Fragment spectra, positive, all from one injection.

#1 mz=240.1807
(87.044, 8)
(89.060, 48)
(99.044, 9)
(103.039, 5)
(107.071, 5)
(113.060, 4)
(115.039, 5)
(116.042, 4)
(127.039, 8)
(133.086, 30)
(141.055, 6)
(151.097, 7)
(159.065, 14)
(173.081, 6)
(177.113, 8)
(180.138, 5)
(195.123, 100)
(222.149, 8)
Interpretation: Likely formula C10H22O5 ([M+NH4]+, ion C10H26NO5+). Eluted at 1.8 min.

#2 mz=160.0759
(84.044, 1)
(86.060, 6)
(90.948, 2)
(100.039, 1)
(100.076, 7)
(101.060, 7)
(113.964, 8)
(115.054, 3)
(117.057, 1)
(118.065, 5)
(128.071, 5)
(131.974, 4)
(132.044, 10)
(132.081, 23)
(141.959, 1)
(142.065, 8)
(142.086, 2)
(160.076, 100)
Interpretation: The ion is C10H10NO+. Eluted at 1.8 min.

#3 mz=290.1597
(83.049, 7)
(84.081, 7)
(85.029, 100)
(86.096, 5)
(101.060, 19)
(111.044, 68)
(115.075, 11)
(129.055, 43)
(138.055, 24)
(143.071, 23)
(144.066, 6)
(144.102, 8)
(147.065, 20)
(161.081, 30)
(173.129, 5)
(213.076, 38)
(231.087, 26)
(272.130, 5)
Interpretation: Assigned ions: 111.044 C6H7O2+, 85.029 C4H5O2+. [M+H]+ of CAR 6:1;O2, C13H23NO6 (rule-based lipid annotation). Eluted at 1.8 min.

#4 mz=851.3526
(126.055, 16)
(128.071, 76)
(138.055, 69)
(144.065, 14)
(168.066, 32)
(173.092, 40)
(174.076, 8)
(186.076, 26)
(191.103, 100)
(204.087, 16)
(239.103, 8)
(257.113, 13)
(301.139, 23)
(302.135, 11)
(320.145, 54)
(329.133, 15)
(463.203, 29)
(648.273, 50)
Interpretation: Likely formula C34H54N6O19 ([M+H]+, ion C34H55N6O19+). Likely class: Carboxylic acids and derivatives. Eluted at 2.0 min.
Possible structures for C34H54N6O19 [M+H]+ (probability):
  (NAG)(anNAM)-Aem, CC(=O)NC1C(OC2C3COC(O3)C(NC(C)=O)C2OC(C)C(=O)NC(C)C(=O)NC(CCC(=O)NC(CCCC(N)C(=O)O)C(=O)O)C(=O)O)OC(CO)C(O)C1O, p=6%
  CC(=O)NC1C(OC2C3COC(O3)C(NC(C)=O)C2OC(C)C(=O)NC(C)C(=O)NC(CCC(=O)O)C(=O)NC(CCCC(N)C(=O)O)C(=O)O)OC(CO)C(O)C1O, p=5%
  something else, p=89%

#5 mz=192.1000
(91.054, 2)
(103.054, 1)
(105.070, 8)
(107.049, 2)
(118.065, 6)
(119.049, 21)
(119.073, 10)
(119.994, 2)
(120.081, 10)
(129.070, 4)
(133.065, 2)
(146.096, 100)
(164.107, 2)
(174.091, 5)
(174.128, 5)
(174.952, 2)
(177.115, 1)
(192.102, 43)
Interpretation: The ion is C11H14NO2+. Eluted at 2.0 min.

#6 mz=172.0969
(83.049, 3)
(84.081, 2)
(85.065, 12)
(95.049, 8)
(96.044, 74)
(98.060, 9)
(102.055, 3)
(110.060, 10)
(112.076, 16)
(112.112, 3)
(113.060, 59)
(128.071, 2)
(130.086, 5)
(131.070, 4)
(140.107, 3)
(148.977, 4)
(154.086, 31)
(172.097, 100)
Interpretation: The ion is C8H14NO3+. Eluted at 2.1 min.

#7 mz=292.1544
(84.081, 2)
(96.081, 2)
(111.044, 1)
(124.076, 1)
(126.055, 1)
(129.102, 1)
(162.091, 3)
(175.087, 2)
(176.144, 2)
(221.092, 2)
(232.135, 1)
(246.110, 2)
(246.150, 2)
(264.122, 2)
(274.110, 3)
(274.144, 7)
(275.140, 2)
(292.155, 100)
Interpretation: Peaks explained: 274.144 C16H20NO3+, 176.144 C12H18N+, 162.091 C10H12NO+, 111.044 C6H7O2+, 96.081 C6H10N+, 84.081 C5H10N+. The ion is C16H22NO4+. Eluted at 2.2 min.

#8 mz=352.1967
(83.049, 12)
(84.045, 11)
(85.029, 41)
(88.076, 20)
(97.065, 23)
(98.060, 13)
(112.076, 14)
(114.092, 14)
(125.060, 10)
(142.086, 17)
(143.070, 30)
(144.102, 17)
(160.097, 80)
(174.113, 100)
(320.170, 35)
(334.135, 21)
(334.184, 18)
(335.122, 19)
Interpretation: The ion is C15H30NO8+. Likely class: Organooxygen compounds. Eluted at 2.3 min.

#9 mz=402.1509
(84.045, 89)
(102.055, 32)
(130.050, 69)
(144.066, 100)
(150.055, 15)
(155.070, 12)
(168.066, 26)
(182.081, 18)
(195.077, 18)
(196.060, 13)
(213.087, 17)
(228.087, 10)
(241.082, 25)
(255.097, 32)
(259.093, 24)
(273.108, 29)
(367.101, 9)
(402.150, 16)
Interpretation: The ion is C16H24N3O9+. Likely class: Carboxylic acids and derivatives. Eluted at 2.4 min.

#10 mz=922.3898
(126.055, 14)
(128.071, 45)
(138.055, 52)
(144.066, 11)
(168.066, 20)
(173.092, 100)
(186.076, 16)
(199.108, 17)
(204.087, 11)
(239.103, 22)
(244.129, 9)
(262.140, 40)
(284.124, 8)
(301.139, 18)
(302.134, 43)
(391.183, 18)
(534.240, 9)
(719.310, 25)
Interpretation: C37H59N7O20, [M+H]+: (NAG)(anNAM)-AemA or an isomer (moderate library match). C(=O)(NC(C)C(=O)NC(CCC(=O)NC(CCCC(N)C(=O)O)C(=O)NC(C)C(=O)O)C(=O)O)C(C)OC1C(NC(C)=O)C2OCC(O2)C1OC1OC(CO)C(O)C(O)C1NC(C)=O. Class: Organic acids and derivatives / Carboxylic acids and derivatives. Eluted at 2.4 min.

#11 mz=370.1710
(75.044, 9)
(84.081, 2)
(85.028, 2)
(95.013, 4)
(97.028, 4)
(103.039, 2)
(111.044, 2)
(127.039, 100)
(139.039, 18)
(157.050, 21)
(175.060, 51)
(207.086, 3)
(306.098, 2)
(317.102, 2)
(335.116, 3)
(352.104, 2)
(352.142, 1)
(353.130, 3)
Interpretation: Likely formula C14H24O10 ([M+NH4]+, ion C14H28NO10+). Eluted at 2.4 min.

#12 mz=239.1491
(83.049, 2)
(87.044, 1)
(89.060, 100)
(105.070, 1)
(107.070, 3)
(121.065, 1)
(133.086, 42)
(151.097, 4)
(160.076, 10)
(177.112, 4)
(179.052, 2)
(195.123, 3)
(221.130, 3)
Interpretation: The ion is C10H23O6+. May be an in-source fragment. Eluted at 2.5 min.

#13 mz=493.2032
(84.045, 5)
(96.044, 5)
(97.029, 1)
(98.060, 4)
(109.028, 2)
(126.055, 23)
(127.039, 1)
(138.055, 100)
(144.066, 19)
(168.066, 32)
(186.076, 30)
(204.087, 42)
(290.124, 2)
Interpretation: Fragments: 204.087 C8H14NO5+, 186.076 C8H12NO4+, 168.066 C8H10NO3+, 144.066 C6H10NO3+, 138.055 C7H8NO2+, 126.055 C6H8NO2+. The ion is C20H33N2O12+. Likely class: Organooxygen compounds. Eluted at 2.5 min.

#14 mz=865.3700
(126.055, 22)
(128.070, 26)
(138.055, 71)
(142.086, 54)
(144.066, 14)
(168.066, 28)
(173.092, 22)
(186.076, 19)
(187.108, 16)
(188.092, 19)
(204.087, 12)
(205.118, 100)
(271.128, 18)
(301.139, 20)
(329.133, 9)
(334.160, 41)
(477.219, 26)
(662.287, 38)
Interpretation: Level 4: C35H56N6O19 | [M+H]+. Eluted at 2.6 min.

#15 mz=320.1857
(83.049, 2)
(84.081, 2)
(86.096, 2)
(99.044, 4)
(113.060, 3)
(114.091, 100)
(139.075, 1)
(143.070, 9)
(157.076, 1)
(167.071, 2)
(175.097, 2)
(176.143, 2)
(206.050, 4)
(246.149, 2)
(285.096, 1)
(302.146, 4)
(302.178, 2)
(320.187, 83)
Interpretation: Tentative composition C18H26NO4+. Eluted at 2.6 min.

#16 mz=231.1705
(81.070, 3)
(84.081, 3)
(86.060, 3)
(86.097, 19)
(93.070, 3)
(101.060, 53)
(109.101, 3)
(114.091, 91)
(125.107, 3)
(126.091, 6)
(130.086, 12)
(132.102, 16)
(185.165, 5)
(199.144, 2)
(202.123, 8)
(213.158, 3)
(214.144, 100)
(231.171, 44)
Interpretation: Fragment formulas: 214.144 C11H20NO3+, 114.091 C6H12NO+. Likely formula C11H22N2O3 ([M+H]+, ion C11H23N2O3+). Eluted at 2.6 min.

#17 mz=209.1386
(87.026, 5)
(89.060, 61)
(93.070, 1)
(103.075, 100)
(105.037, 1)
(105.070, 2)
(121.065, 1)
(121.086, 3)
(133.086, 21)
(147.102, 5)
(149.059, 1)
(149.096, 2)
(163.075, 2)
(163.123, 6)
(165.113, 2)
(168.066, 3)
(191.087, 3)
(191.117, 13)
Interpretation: Likely formula C9H20O5 ([M+H]+, ion C9H21O5+). Eluted at 2.7 min.
Possible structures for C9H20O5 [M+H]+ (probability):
  COCCOCCOCCOCCO, p=44%
  something else, p=56%

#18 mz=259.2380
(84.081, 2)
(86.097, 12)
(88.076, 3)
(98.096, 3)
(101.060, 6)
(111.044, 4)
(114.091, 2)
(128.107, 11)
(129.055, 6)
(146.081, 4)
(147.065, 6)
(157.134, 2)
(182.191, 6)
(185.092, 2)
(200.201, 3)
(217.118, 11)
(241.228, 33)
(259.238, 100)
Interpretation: Likely formula C14H30N2O2 ([M+H]+, ion C14H31N2O2+). Eluted at 2.7 min.

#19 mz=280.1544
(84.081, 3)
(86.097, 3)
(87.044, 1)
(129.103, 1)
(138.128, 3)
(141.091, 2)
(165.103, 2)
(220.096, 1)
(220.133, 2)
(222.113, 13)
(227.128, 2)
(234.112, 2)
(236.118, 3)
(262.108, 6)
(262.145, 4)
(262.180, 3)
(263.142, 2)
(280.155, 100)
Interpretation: The ion is C15H22NO4+. Eluted at 2.8 min.

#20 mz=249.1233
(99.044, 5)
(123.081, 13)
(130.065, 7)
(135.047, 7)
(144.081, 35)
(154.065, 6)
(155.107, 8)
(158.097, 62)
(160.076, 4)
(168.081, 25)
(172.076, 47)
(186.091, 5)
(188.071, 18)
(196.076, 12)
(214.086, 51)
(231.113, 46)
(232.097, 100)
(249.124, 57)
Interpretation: The ion is C13H17N2O3+. Eluted at 2.8 min.

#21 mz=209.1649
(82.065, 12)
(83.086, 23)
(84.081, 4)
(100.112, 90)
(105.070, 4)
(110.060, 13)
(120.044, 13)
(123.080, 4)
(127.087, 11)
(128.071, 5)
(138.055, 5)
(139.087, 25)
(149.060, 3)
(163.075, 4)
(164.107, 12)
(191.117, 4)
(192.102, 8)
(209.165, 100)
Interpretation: Main product ions: 139.087 C7H11N2O+, 100.112 C6H14N+. The ion is C12H21N2O+. Eluted at 2.8 min.

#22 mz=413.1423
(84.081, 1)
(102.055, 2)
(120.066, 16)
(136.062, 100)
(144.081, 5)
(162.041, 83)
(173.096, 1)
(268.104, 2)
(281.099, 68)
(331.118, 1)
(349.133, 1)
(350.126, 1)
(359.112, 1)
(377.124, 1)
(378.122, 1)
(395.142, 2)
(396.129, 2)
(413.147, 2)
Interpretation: Diagnostic: 136.062 protonated adenine. [M+H]+ of N6-Threonylcarbamoyladenosine (C15H20N6O8); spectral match. O1C(CO)C(O)C(O)C1n1cnc2c(NC(=O)NC(C(=O)O)C(C)O)ncnc21. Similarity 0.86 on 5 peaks. Eluted at 2.9 min.

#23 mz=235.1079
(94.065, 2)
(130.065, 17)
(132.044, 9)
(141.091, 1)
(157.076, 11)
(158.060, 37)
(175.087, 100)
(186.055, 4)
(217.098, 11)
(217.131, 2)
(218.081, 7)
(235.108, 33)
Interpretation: Assigned ions: 217.098 C12H13N2O2+, 175.087 C10H11N2O+, 158.060 C10H8NO+, 130.065 C9H8N+. Likely formula C12H14N2O3 ([M+H]+, ion C12H15N2O3+). Eluted at 3.0 min.
Possible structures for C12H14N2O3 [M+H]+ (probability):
  COC(=O)C(N)CC1C(=O)Nc2ccccc21 (in silico), p=15%
  COC(=O)CC1c2ccccc2NC(=O)C1N, p=5%
  COC(=O)C1CC2c3ccccc3NOC2N1, p=5%
  COC(=O)C1CC2(O)c3ccccc3NC2N1, p=5%
  something else, p=70%

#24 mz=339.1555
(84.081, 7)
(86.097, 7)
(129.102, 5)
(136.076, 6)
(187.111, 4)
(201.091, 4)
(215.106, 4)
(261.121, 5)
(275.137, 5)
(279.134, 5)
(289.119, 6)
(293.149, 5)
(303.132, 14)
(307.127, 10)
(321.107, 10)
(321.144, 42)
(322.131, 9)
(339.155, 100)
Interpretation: The ion is C16H23N2O6+. Eluted at 3.1 min.
Possible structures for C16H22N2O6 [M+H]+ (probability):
  Pyriferine b, C=C1CCC(OC)C(=O)C1=C(O)C1(C)NC(=O)CCC(N)C(=O)O1, p=13%
  something else, p=87%

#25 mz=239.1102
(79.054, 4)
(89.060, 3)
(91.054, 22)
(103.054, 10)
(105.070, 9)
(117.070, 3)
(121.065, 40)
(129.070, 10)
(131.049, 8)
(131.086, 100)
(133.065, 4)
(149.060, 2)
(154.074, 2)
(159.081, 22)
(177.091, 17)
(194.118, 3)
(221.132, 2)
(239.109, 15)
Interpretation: The ion is C13H19O2S+. Eluted at 3.1 min.

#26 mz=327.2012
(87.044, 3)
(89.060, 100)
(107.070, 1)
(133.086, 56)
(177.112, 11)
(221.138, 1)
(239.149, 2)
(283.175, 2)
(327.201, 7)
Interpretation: The ion is C14H31O8+. Eluted at 3.2 min.

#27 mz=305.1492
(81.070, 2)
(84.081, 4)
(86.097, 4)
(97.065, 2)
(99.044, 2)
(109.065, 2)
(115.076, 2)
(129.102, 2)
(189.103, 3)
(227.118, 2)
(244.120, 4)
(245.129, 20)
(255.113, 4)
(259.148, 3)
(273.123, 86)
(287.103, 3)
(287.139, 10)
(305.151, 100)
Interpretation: Likely formula C16H20N2O4 ([M+H]+, ion C16H21N2O4+). Eluted at 3.3 min.
Possible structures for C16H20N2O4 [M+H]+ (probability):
  Tomaymycin, CC=C1CC2C(OC)Nc3cc(O)c(OC)cc3C(=O)N2C1, p=21%
  something else, p=79%

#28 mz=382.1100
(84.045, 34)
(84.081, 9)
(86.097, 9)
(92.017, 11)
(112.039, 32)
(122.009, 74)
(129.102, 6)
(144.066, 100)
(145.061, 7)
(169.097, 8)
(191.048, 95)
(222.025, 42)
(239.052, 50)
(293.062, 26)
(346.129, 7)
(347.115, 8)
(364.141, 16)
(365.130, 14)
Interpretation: Assigned ions: 239.052 C7H15N2O3S2+, 222.025 C7H12NO3S2+, 191.048 C6H11N2O3S+, 144.066 C6H10NO3+, 112.039 C5H6NO2+, 84.045 C4H6NO+. Likely formula C13H23N3O6S2 ([M+H]+, ion C13H24N3O6S2+). Likely class: Carboxylic acids and derivatives. Eluted at 3.4 min.

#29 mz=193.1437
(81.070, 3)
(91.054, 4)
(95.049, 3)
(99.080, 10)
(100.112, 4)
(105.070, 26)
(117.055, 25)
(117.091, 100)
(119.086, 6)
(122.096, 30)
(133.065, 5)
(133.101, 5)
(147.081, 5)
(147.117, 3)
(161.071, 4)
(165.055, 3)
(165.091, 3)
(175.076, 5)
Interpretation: Likely formula C9H20O4 ([M+H]+, ion C9H21O4+). Eluted at 3.4 min.

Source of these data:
Source given for the study: environmental samples
Instrument: Q Exactive
Extract: solid-phase extraction (PPL)
Material: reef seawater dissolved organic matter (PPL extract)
Setting: coral reef, Moorea
Dataset: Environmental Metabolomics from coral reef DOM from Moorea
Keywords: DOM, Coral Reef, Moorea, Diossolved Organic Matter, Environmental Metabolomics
